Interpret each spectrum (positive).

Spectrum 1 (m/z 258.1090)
256.1661 | 4; 240.1079 | 4; 228.1354 | 7; 215.1364 | 6; 185.0796 | 4
185.0477 | 5; 184.0722 | 94 <C5H15NO4P+>; 182.0407 | 4; 180.1016 | 4; 168.0800 | 3
166.0677 | 4; 164.1222 | 4; 164.0901 | 5; 150.0649 | 5; 146.0912 | 5
144.1084 | 9; 140.0680 | 15; 132.0827 | 3; 130.0674 | 3; 126.0675 | 4
124.9990 | 100 <C2H6O4P+>; 115.0431 | 4; 114.0605 | 12; 112.0484 | 7; 110.0553 | 4
104.1069 | 71 <C5H14NO+>; 99.0916 | 5; 98.9825 | 23 <H4O4P+>
The ion is C8H21NO6P+. Class: Glycerophospholipids. Confidence 1.00. Retention 0.5 min.

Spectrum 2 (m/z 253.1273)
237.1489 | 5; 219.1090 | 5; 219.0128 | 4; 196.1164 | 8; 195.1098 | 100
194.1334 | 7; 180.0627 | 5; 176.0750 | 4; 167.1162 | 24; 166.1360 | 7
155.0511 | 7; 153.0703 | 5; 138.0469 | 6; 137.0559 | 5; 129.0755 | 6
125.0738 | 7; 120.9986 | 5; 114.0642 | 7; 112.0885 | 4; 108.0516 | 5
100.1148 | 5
Unknown. Retention 0.8 min.

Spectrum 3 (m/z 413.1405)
282.0984 | 4; 281.0983 | 24 <C10H13N6O4+>; 194.0806 | 5; 184.0727 | 5; 163.0418 | 4
162.0397 | 64; 147.0396 | 2; 137.0638 | 6; 137.0409 | 2; 136.0611 | 100
120.0633 | 5; 119.0387 | 2; 104.1098 | 2
[M+H]+ of C15H20N6O8. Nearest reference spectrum N6-Threonylcarbamoyladenosine, C(NC(=O)Nc1ncnc2c1ncn2C1OC(CO)C(O)C1O)(C(=O)O)C(C)O; the fit is partial, so an isomer is as likely. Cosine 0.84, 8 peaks. Retention 2.4 min.

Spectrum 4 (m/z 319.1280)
284.1021 | 5; 283.1069 | 23 <C16H15N2O3+>; 257.1039 | 7; 256.0947 | 32 <C15H14NO3+>; 255.1119 | 19 <C15H15N2O2+>
242.0993 | 21; 241.0954 | 100 <C14H13N2O2+>; 240.0881 | 21; 239.0790 | 3; 237.1003 | 4 <C15H13N2O+>
229.0951 | 15 <C13H13N2O2+>; 228.0776 | 5; 227.1137 | 10; 227.0712 | 10 <C14H11O3+>; 226.0738 | 33
225.0672 | 8 <C13H9N2O2+>; 213.0988 | 24; 212.0972 | 17; 211.0870 | 5 <C13H11N2O+>; 210.0916 | 7 <C14H12NO+>
209.1030 | 4; 199.0845 | 5 <C12H11N2O+>; 198.0796 | 8; 197.0802 | 6 <C10H13O4+>; 170.0865 | 3
162.0528 | 5 <C9H8NO2+>; 161.0673 | 4; 138.0547 | 4 <C7H8NO2+>
Likely formula C16H18N2O5 ([M+H]+, ion C16H19N2O5+). Confidence 0.92. Retention 3.3 min.
Structure candidates for C16H18N2O5 [M+H]+, most likely first: C=CC1=C(C)C(O)(C=C2NC(=O)C(CCC(=O)O)=C2C)NC1=O (9%); C=CC1=C(C)C(=O)NC1(O)C=C1NC(=O)C(CCC(=O)O)=C1C (8%); C=CC1=C(C)C(=O)NC1=CC1(O)NC(=O)C(CCC(=O)O)=C1C (5%); other (78%)

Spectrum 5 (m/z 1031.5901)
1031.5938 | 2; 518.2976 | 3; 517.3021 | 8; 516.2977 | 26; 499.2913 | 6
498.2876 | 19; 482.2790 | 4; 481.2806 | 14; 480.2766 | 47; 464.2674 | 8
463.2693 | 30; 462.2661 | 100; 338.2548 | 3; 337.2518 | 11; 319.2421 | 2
The ion is C52H91N2O14S2+. Class: Steroids and steroid derivatives. Confidence 1.00. Retention 3.7 min.
Structure candidates for C26H45NO7S [2M+H]+, most likely first: Taurocholic acid, CC(CCC(=O)NCCS(=O)(=O)O)C1CCC2C3C(O)CC4CC(O)CCC4(C)C3CC(O)C12C (30%); CC1CC(O)CC2CC(O)C3C(CC(O)C4(C)C(C(C)CCC(=O)NCCS(=O)(=O)O)CCC34)C12 (3%); other (67%)

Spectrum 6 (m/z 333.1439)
285.1250 | 5 <C16H17N2O3+>; 284.1083 | 5; 283.1053 | 23 <C16H15N2O3+>; 273.2166 | 4; 257.1265 | 9 <C15H17N2O2+>
256.1146 | 6; 255.2116 | 6; 255.1115 | 22 <C15H15N2O2+>; 242.1008 | 13; 241.0956 | 100 <C14H13N2O2+>
240.0852 | 18 <C11H14NO5+>; 229.0961 | 19 <C13H13N2O2+>; 227.1170 | 11 <C14H15N2O+>; 227.0844 | 6; 226.0747 | 42
225.0665 | 6; 214.1069 | 7; 213.1033 | 20 <C13H13N2O+>; 212.0979 | 11; 211.0872 | 3
210.0884 | 4; 199.0803 | 3; 198.0772 | 5; 197.0734 | 3; 184.1099 | 3
161.1332 | 3; 147.1175 | 7 <C11H15+>; 146.0238 | 3
Likely formula C17H20N2O5 ([M+H]+, ion C17H21N2O5+). Confidence 0.92. Retention 3.7 min.

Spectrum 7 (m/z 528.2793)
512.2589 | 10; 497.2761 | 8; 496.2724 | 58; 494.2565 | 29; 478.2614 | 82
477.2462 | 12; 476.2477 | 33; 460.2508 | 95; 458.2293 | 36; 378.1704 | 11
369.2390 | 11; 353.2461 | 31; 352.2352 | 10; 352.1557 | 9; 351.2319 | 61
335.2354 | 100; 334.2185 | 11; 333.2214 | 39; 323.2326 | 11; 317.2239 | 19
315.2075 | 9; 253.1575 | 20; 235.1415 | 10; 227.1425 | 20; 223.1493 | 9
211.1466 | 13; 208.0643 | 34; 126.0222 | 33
Unknown. Retention 3.7 min.

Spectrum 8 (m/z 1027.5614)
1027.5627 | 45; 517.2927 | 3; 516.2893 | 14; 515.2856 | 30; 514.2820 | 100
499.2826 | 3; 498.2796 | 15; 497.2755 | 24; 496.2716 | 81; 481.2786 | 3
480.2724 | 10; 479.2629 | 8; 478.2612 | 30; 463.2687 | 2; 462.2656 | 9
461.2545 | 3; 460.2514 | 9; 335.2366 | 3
The ion is C52H87N2O14S2+. Class: Steroids and steroid derivatives. Confidence 0.99. Retention 3.7 min.

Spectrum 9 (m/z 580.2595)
465.2829 | 28; 464.2808 | 100; 354.1676 | 11; 340.2694 | 15; 339.2658 | 52 <C24H35O+>
321.2581 | 27; 302.1436 | 11; 243.2103 | 16; 243.1765 | 15 <C14H27OS+>; 231.1740 | 11 <C16H23O+>
229.1947 | 16 <C17H25+>; 229.1554 | 24 <C16H21O+>; 225.1626 | 14 <C17H21+>; 215.1791 | 31 <C16H23+>; 211.1476 | 16 <C16H19+>
208.0619 | 30 <C7H14NO4S+ from *C(C)CCC(=O)NCCS(=O)(=O)O>; 203.1415 | 14 <C14H19O+>; 201.1630 | 15 <C15H21+>; 189.1284 | 14; 187.1483 | 10 <C14H19+>
177.1269 | 11 <C12H17O+>; 161.1322 | 19 <C12H17+>; 149.1333 | 13 <C11H17+>; 147.1166 | 15 <C11H15+>; 135.1160 | 17 <C10H15+>
133.1018 | 11 <C10H13+>; 126.0212 | 40 <C2H8NO3S+>; 121.1000 | 9 <C9H13+>
[M+H]+ of C26H45NO9S2; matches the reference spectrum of CC(CCC(=O)NCCS(=O)(=O)O)C1CCC2C3CCC4CC(OS(=O)(=O)O)CCC4(C)C3CC(O)C12C. No standard was run, so an isomer is possible. Retention 3.7 min.

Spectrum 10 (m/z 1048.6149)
1033.5876 | 3; 1033.5215 | 4; 1032.5988 | 5; 1031.5918 | 8 <C52H91N2O14S2+>; 961.4777 | 2
554.2481 | 3; 540.2737 | 3; 539.2839 | 5; 538.2782 | 16; 533.3186 | 3
520.2656 | 4; 518.3002 | 2; 517.3038 | 8; 516.2970 | 22; 500.2880 | 5
500.2135 | 4; 499.2906 | 15; 498.2879 | 46; 482.2693 | 5; 481.2809 | 20
480.2767 | 53; 465.2700 | 2; 464.2669 | 9; 463.2692 | 32; 462.2660 | 100
338.2512 | 3; 337.2490 | 11; 319.2417 | 2
The ion is C52H94N3O14S2+. This ion alone may not settle the call. Confidence 0.98. Retention 4.1 min.

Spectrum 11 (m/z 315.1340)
283.1034 | 23 <C16H15N2O3+>; 256.1176 | 19; 255.1115 | 85 <C15H15N2O2+>; 242.0990 | 23; 241.1586 | 8
241.0967 | 100 <C14H13N2O2+>; 240.0877 | 50; 238.0816 | 8; 237.1017 | 8 <C15H13N2O+>; 229.0971 | 24 <C13H13N2O2+>
228.0712 | 7; 227.1158 | 73 <C14H15N2O+>; 227.0799 | 19; 226.0762 | 56; 226.0487 | 14 <C13H8NO3+>
225.0673 | 8 <C13H9N2O2+>; 213.1018 | 42 <C13H13N2O+>; 212.0954 | 28; 210.0944 | 27; 199.1159 | 13
198.0800 | 22; 197.0703 | 7 <C12H9N2O+>; 184.1009 | 8; 183.0938 | 9; 182.0797 | 8 <C9H12NO3+>
169.0727 | 7; 149.0592 | 8 <C9H9O2+>; 148.0397 | 8 <C8H6NO2+>
Likely formula C17H18N2O4 ([M+H]+, ion C17H19N2O4+). Confidence 0.90. Retention 4.1 min.

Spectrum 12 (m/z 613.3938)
577.3776 | 15; 402.3445 | 17; 401.3379 | 48 <C27H45O2+>; 384.3331 | 10; 383.3328 | 41 <C27H43O+>
381.3208 | 7; 381.2961 | 6 <C23H41O4+>; 366.3259 | 7; 365.3186 | 31; 325.2568 | 6
309.2592 | 14 <C23H33+>; 307.2429 | 7 <C23H31+>; 285.2543 | 18 <C21H33+>; 283.2397 | 9 <C21H31+>; 273.2201 | 12 <C19H29O+>
258.2269 | 27; 257.2263 | 100 <C19H29+>; 255.2101 | 37 <C19H27+>; 227.1823 | 6; 215.1796 | 9 <C16H23+>
201.1603 | 9; 184.0718 | 12; 175.1480 | 7 <C13H19+>; 161.1292 | 11; 147.1134 | 6
135.1185 | 6; 109.1016 | 7 <C8H13+>; 99.0814 | 11 <C6H11O+>
Likely formula C33H56O10 ([M+H]+, ion C33H57O10+). Class: Steroids and steroid derivatives. Confidence 0.91. Retention 4.7 min.

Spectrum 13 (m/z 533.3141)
480.2838 | 4; 479.2825 | 10 <C27H43O5S+>; 462.2666 | 6; 461.2759 | 6; 418.3363 | 4
417.3354 | 12 <C24H49O3S+>; 401.3330 | 4; 400.3267 | 29; 399.3244 | 100 <C24H47O2S+>; 382.3160 | 17
381.3140 | 54 <C24H45OS+>; 364.3030 | 4; 363.3020 | 10; 255.2106 | 10; 253.1922 | 11 <C19H25+>
241.1957 | 7; 227.1803 | 10; 215.1779 | 5 <C16H23+>; 213.1621 | 11 <C16H21+>; 199.1465 | 6 <C15H19+>
184.0729 | 62; 173.1313 | 3 <C13H17+>; 171.1168 | 4 <C13H15+>; 161.1317 | 4 <C12H17+>; 159.1169 | 7 <C12H15+>
147.1167 | 5 <C11H15+>; 145.0998 | 6 <C11H13+>; 107.0848 | 3 <C8H11+>
Level 2: C27H48O8S | [M+H]+ | CC(CCCC(C)(O)COS(=O)(=O)O)C1CCC2C3C(O)CC4CC(O)CCC4(C)C3CC(O)C12C. (Lipids and lipid-like molecules > Steroids and steroid derivatives). Retention 4.8 min.

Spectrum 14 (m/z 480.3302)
444.3067 | 17 <C27H42NO4+>; 426.3002 | 51 <C27H40NO3+>; 399.3201 | 18; 381.3203 | 20; 339.2653 | 23
338.2546 | 19; 337.2516 | 100 <C24H33O+>; 321.2533 | 17; 319.2419 | 52 <C24H31+>; 241.1966 | 22 <C18H25+>
229.1609 | 20; 227.1796 | 32 <C17H23+>; 227.1432 | 47 <C16H19O+>; 215.1816 | 28; 213.1624 | 37 <C16H21+>
211.1492 | 25 <C16H19+>; 209.1321 | 47 <C16H17+>; 201.1611 | 27 <C15H21+>; 199.1486 | 35 <C15H19+>; 175.1463 | 19
173.1333 | 19 <C13H17+>; 172.0968 | 26 <C8H14NO3+>; 161.1293 | 23; 159.1160 | 28 <C12H15+>; 147.1167 | 17 <C11H15+>
145.1000 | 19 <C11H13+>; 119.0847 | 18 <C9H11+>; 106.0504 | 24
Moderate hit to Ala-CA, CC(NC(=O)CCC(C)C1CCC2C3C(O)CC4CC(O)CCC4(C)C3CC(O)C12C)C(=O)O; C27H45NO6 as [M+H]+. The formula is firmer than the structure. Retention 4.9 min.

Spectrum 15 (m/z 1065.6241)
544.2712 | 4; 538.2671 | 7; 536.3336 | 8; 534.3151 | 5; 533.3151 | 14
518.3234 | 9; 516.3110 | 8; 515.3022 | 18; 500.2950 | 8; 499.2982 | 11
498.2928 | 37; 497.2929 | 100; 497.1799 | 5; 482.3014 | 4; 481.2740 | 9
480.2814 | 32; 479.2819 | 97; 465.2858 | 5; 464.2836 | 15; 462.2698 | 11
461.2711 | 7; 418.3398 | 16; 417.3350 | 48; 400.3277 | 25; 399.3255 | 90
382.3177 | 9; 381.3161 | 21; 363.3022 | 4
The ion is C54H97O16S2+. Class: Steroids and steroid derivatives. Confidence 1.00. Retention 4.9 min.
Structure candidates for C27H48O8S [2M+H]+, most likely first: 5b-Cyprinol sulfate, CC(CCCC(CO)COS(=O)(=O)O)C1CCC2C3C(O)CC4CC(O)CCC4(C)C3CC(O)C12C (24%); CC(CCCC(CO)COS(=O)(=O)O)C1CCC2C3C(O)CC4CC(O)CCC4(C)C3C(O)CC12C (7%); CC(CCCC(C)(O)COS(=O)(=O)O)C1CCC2C3C(O)CC4CC(O)CCC4(C)C3CC(O)C12C (3%); other (66%)

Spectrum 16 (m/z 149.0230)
149.0219 | 43 <C8H5O3+ (precursor)>; 142.0742 | 4; 122.0305 | 11; 121.0293 | 100 <C7H5O2+>; 112.0504 | 4
111.0461 | 6; 105.0359 | 5
The ion is C8H5O3+. Confidence 1.00. Retention 4.9 min.

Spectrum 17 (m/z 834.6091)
431.2729 | 4; 427.3241 | 6; 426.3193 | 22 <C24H44NO5+>; 391.2839 | 7 <C24H39O4+>; 375.2799 | 3
374.2762 | 26; 373.2718 | 93 <C24H37O3+>; 357.2663 | 3; 356.2651 | 25; 355.2610 | 100 <C24H35O2+>
337.2519 | 4
The ion is C48H84NO10+. Class: Steroids and steroid derivatives. Confidence 0.97. Retention 5.0 min.

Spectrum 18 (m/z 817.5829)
407.2397 | 3; 375.2853 | 2; 374.2749 | 13; 373.2717 | 47 <C24H37O3+>; 357.2694 | 4
356.2664 | 27; 355.2615 | 100 <C24H35O2+>; 337.2516 | 4 <C24H33O+>; 319.2427 | 2; 245.1495 | 3
The ion is C48H81O10+. Class: Steroids and steroid derivatives. Confidence 1.00. Retention 5.0 min.
Structure candidates for C24H40O5 [2M+H]+, most likely first: cholic acid, CC(CCC(=O)O)C1CCC2C3C(O)CC4CC(O)CCC4(C)C3CC(O)C12C (30%); other (70%)

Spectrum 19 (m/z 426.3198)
373.2728 | 7; 357.2704 | 4; 356.2634 | 28; 355.2604 | 100 <C24H35O2+>; 337.2495 | 4 <C24H33O+>
319.2390 | 3; 293.2093 | 9; 275.2009 | 3; 261.1865 | 5; 259.1641 | 4
255.2120 | 4; 254.2008 | 4; 247.1724 | 5; 245.1554 | 8; 227.1720 | 5
227.1445 | 6 <C16H19O+>; 213.1618 | 15 <C16H21+>; 209.1361 | 4 <C9H21O5+>; 201.1631 | 6 <C15H21+>; 201.1274 | 3
199.1504 | 9; 185.1326 | 6 <C14H17+>; 173.1213 | 4; 161.1305 | 4 <C12H17+>; 159.1149 | 7 <C12H15+>
147.1194 | 6; 133.1003 | 4 <C10H13+>; 107.0848 | 3 <C8H11+>
Level 3: C24H40O5 | [M+NH4]+ | cholic acid or isomer | CC(CCC(=O)O)C1CCC2C3C(O)CC4CC(O)CCC4(C)C3CC(O)C12C Possibly an in-source product of scan 17. Retention 5.0 min.

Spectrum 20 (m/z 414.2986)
339.2639 | 57 <C24H35O+>; 321.2583 | 41 <C24H33+>; 229.1607 | 22; 215.1795 | 87 <C16H23+>; 213.1645 | 29 <C16H21+>
211.1469 | 21 <C16H19+>; 202.1663 | 21; 201.1638 | 100 <C15H21+>; 199.1489 | 27 <C15H19+>; 189.1634 | 28 <C14H21+>
187.1480 | 35 <C14H19+>; 185.1319 | 36 <C14H17+>; 177.1263 | 37 <C12H17O+>; 175.1486 | 37 <C13H19+>; 173.1320 | 36 <C13H17+>
161.1320 | 38 <C12H17+>; 159.1154 | 40 <C12H15+>; 158.0814 | 37 <C7H12NO3+>; 149.1335 | 36 <C11H17+>; 147.1150 | 42 <C11H15+>
145.1003 | 36 <C11H13+>; 135.1161 | 31 <C10H15+>; 133.0999 | 36 <C10H13+>; 121.1014 | 36 <C9H13+>; 119.0850 | 22 <C9H11+>
109.1009 | 34 <C8H13+>; 107.0844 | 25 <C8H11+>; 105.0696 | 21 <C8H9+>
The ion is C26H40NO3+. Class: Steroids and steroid derivatives. May be an in-source fragment. Confidence 1.00. Retention 5.0 min.

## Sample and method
Source given for the study: animalia
Instrument: maXis
Preparation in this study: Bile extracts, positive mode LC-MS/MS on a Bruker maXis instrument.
Material: bile
Method: positive mode LC-MS/MS, maXis
Dataset: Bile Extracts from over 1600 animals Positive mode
Tags: Bile Acids, Animals, Bile Salts
